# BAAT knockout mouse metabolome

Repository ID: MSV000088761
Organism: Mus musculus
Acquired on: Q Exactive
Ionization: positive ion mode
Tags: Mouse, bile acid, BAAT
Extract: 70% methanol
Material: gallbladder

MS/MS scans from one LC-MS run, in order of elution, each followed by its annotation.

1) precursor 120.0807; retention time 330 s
91.054 (19, C7H7+ (CH3N lost)), 93.070 (65, C7H9+ (HCN lost)), 95.049 (33), 103.054 (337, C8H7+ (NH3 lost)), 120.081 (999, C8H10N+ precursor)
Call: Composition C8H10N+; not identified further. Estimated probability 1.00.

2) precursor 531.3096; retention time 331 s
81.070 (88, C6H9+), 95.085 (140, C7H11+), 107.085 (84, C8H11+), 119.086 (76, C9H11+), 126.022 (999, C2H8NO3S+), 157.101 (122, C12H13+), 183.117 (83, C14H15+), 197.133 (90, C15H17+), 199.148 (95, C15H19+), 208.063 (130), 227.142 (83, C16H19O+), 317.227 (106, C24H29+), 335.236 (360), 353.247 (151), 460.250 (374, C26H38NO4S+ (H9NO3 lost)), 478.261 (804, C26H40NO5S+ (2 H2O + NH3 lost)), 496.272 (637, C26H42NO6S+ (H2O + NH3 lost)), 514.284 (109, C26H44NO7S+ (NH3 lost))
Call: Level 3: related to the [M+NH4]+ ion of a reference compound, CC(CCC(=O)O)C1CCC2C3C(O)CC4CC(NCCS(=O)(=O)O)CCC4(C)C3CC(O)C12C, with -H2 (-2.0157 Da). That gives C26H43NO7S ([M+NH4]+). Probably two fewer hydrogens (one more ring or double bond); the site is not known. Treat the relationship as a lead only.

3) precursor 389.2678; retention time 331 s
81.070 (98, C6H9+), 93.070 (79, C7H9+), 95.085 (101, C7H11+), 105.070 (120, C8H9+), 107.086 (98, C8H11+), 119.085 (123, C9H11+), 131.085 (85, C10H11+), 145.101 (129, C11H13+), 159.117 (132, C12H15+), 171.117 (124, C13H15+), 173.132 (97, C13H17+), 199.148 (109, C15H19+ (C9H18O4 lost)), 213.164 (92, C16H21+ (C8H16O4 lost)), 239.179 (97, C18H23+ (C6H14O4 lost)), 254.203 (81), 261.148 (81, C16H21O3+ (C8H16O lost)), 371.257 (999, C24H35O3+ (H2O lost)), 389.268 (246, C24H37O4+ precursor)
Call: Composition C24H37O4+; not identified further. Class: Steroids and steroid derivatives. Estimated probability 1.00.

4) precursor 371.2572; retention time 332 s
81.070 (109), 93.070 (103, C7H9+), 95.085 (98, C7H11+), 105.070 (130, C8H9+), 107.085 (113, C8H11+), 119.086 (127, C9H11+), 133.101 (90, C10H13+), 145.101 (151, C11H13+), 147.117 (100, C11H15+), 157.101 (92, C12H13+), 159.117 (190, C12H15+), 213.164 (109, C16H21+ (C8H14O3 lost)), 239.179 (145), 253.195 (392, C19H25+ (C5H10O3 lost)), 254.202 (201, C19H26+•), 255.210 (367, C19H27+ (C5H8O3 lost)), 353.247 (168, C24H33O2+ (H2O lost)), 371.257 (999, C24H35O3+ precursor)
Call: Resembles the [M+H-2H2O]+ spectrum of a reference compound (CC(C(O)CC(=O)O)C1CCC2C3C(O)CC4CC(O)CCC4(C)C3CCC12C, m/z 373.2737); the precursor differs by -H2. Ion formula C24H35O3+. Treat the relationship as a lead only. Co-elutes with 3, which gives this ion as a fragment: possibly formed in the source.

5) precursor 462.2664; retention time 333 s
81.070 (175, C6H9+), 105.070 (247, C8H9+), 108.048 (220), 119.085 (221, C9H11+), 126.022 (999, C2H8NO3S+), 145.101 (208, C11H13+), 157.101 (234, C12H13+), 159.117 (292, C12H15+), 183.117 (167, C14H15+), 185.133 (192, C14H17+), 199.148 (177, C15H19+), 209.132 (420, C16H17+), 227.143 (235, C16H19O+), 319.242 (365, C24H31+ (C2H9NO4S lost)), 337.252 (834, C24H33O+ (C2H7NO3S lost)), 380.295 (167), 444.292 (238), 462.264 (900, C26H40NO4S+ precursor)
Call: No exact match. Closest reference: (((7a,12b)-7,12-dihydroxy-24-oxocholan-24-yl)amino)ethanesulfonic acid, CC(CCC(=O)NCCS(=O)(=O)O)C1CCC2C3C(O)CC4CCCCC4(C)C3CC(O)C12C ([M+H-2H2O]+ 464.2829), shifted by -2.0157 (-H2). That gives C26H40NO4S+. The scaffold is a hypothesis.

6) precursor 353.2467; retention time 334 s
81.070 (102, C6H9+), 93.070 (81, C7H9+), 95.085 (79, C7H11+), 105.070 (85, C8H9+), 107.085 (69, C8H11+), 119.085 (76, C9H11+), 143.085 (92, C11H11+), 145.101 (101, C11H13+), 157.101 (100, C12H13+ (C12H20O2 lost)), 159.117 (72, C12H15+ (C12H18O2 lost)), 169.101 (81, C13H13+ (C11H20O2 lost)), 183.117 (87, C14H15+ (C10H18O2 lost)), 185.133 (70, C14H17+ (C10H16O2 lost)), 211.148 (105, C16H19+ (C8H14O2 lost)), 225.164 (76, C17H21+ (C7H12O2 lost)), 271.170 (71, C18H23O2+ (C6H10 lost)), 335.236 (73, C24H31O+ (H2O lost)), 353.247 (999, C24H33O2+ precursor)
Call: Composition C24H33O2+; not identified further. Estimated probability 0.99.

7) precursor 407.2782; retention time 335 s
81.070 (185, C6H9+), 93.070 (199, C7H9+), 95.085 (172, C7H11+), 105.070 (267, C8H9+), 107.085 (265, C8H11+), 119.085 (221, C9H11+), 133.101 (226, C10H13+), 135.117 (175, C10H15+), 145.101 (290, C11H13+), 147.117 (248, C11H15+), 157.101 (172, C12H13+), 159.117 (276, C12H15+), 161.132 (287, C12H17+), 255.210 (394, C19H27+ (C5H12O5 lost)), 273.220 (243, C19H29O+ (C5H10O4 lost)), 353.247 (999, C24H33O2+ (3 H2O lost)), 371.257 (779, C24H35O3+ (2 H2O lost)), 389.268 (270, C24H37O4+ (H2O lost))
Call: Composition C24H39O5+; not identified further. Estimated probability 1.00.

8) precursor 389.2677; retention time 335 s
81.070 (171, C6H9+), 93.070 (226, C7H9+), 95.085 (227, C7H11+), 105.070 (258, C8H9+), 107.085 (247, C8H11+), 119.086 (254, C9H11+), 131.085 (175, C10H11+), 133.101 (170, C10H13+), 143.086 (171, C11H11+), 145.101 (337, C11H13+), 147.117 (162, C11H15+), 157.101 (179, C12H13+), 159.117 (252, C12H15+), 255.210 (290, C19H27+ (C5H10O4 lost)), 273.221 (147, C19H29O+ (C5H8O3 lost)), 353.247 (999, C24H33O2+ (2 H2O lost)), 371.257 (704, C24H35O3+ (H2O lost)), 389.268 (434, C24H37O4+ precursor)
Call: Composition C24H37O4+; not identified further. Estimated probability 0.98.

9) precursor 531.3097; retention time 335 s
81.070 (109, C6H9+), 91.063 (133), 105.070 (99, C8H9+), 119.085 (105, C9H11+), 126.022 (999, C2H8NO3S+), 157.101 (135, C12H13+), 159.117 (150, C12H15+), 169.101 (102, C13H13+), 199.148 (120, C15H19+), 208.064 (194), 209.132 (156), 317.226 (117), 335.237 (445), 353.246 (175), 460.251 (444, C26H38NO4S+ (H9NO3 lost)), 478.261 (799, C26H40NO5S+ (2 H2O + NH3 lost)), 496.272 (473, C26H42NO6S+ (H2O + NH3 lost)), 514.281 (106)
Call: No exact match. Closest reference: a known compound, CC(CCC(=O)O)C1CCC2C3C(O)CC4CC(NCCS(=O)(=O)O)CCC4(C)C3CC(O)C12C ([M+NH4]+ 533.3255), shifted by -2.0157 (-H2). Ion C26H47N2O7S+, neutral C26H43NO7S. Most simply two fewer hydrogens (one more ring or double bond), position undetermined. Treat the relationship as a lead only.

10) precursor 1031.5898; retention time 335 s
105.070 (103, C8H9+), 107.085 (143, C8H11+), 119.085 (113, C9H11+), 126.022 (845, C2H8NO3S+), 145.101 (107, C11H13+), 157.101 (138, C12H13+), 159.117 (167, C12H15+), 185.132 (111, C14H17+), 199.148 (154, C15H19+), 208.063 (150, C7H14NO4S+), 209.132 (285), 213.163 (129, C16H21+), 227.143 (198, C16H19O+), 319.241 (232), 337.252 (362), 462.266 (999, C26H40NO4S+), 480.277 (515), 498.288 (250, C26H44NO6S+)
Call: Composition C52H91N2O14S2+; not identified further. Class: Steroids and steroid derivatives. Estimated probability 1.00.
Chance of each structure for C26H45NO7S [2M+H]+: 0.30 taurohyocholic acid, CC(CCC(=O)NCCS(=O)(=O)O)C1CCC2C3C(O)C(O)C4CC(O)CCC4(C)C3CCC12C; 0.70 other

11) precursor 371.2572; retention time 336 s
81.070 (140, C6H9+), 93.070 (207, C7H9+), 95.085 (165, C7H11+), 105.070 (240, C8H9+), 107.085 (200, C8H11+), 119.085 (167, C9H11+), 131.085 (128, C10H11+), 133.101 (119, C10H13+), 143.085 (158, C11H11+), 145.101 (207, C11H13+), 157.101 (131, C12H13+), 159.117 (212, C12H15+), 171.117 (112, C13H15+), 183.117 (117, C14H15+ (C10H20O3 lost)), 253.194 (138, C19H25+ (C5H10O3 lost)), 255.210 (266, C19H27+ (C5H8O3 lost)), 353.247 (999, C24H33O2+ (H2O lost)), 371.257 (873, C24H35O3+ precursor)
Call: Composition C24H35O3+; not identified further. Class: Steroids and steroid derivatives. Estimated probability 1.00.

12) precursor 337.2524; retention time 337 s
67.054 (52, C5H7+), 79.054 (57, C6H7+), 81.070 (63, C6H9+), 105.070 (53, C8H9+), 107.085 (63, C8H11+), 119.085 (56, C9H11+), 131.086 (50, C10H11+), 143.085 (68, C11H11+ (C13H22O lost)), 155.086 (58, C12H11+ (C12H22O lost)), 157.101 (88, C12H13+ (C12H20O lost)), 169.100 (54, C13H13+ (C11H20O lost)), 171.116 (51, C13H15+ (C11H18O lost)), 183.116 (104, C14H15+ (C10H18O lost)), 209.132 (509, C16H17+ (C8H16O lost)), 227.142 (225, C16H19O+ (C8H14 lost)), 237.162 (54), 319.241 (254, C24H31+ (H2O lost)), 337.251 (999, C24H33O+ precursor)
Call: Best ion formula, uncertain: C24H33O+. Estimated probability 0.84.
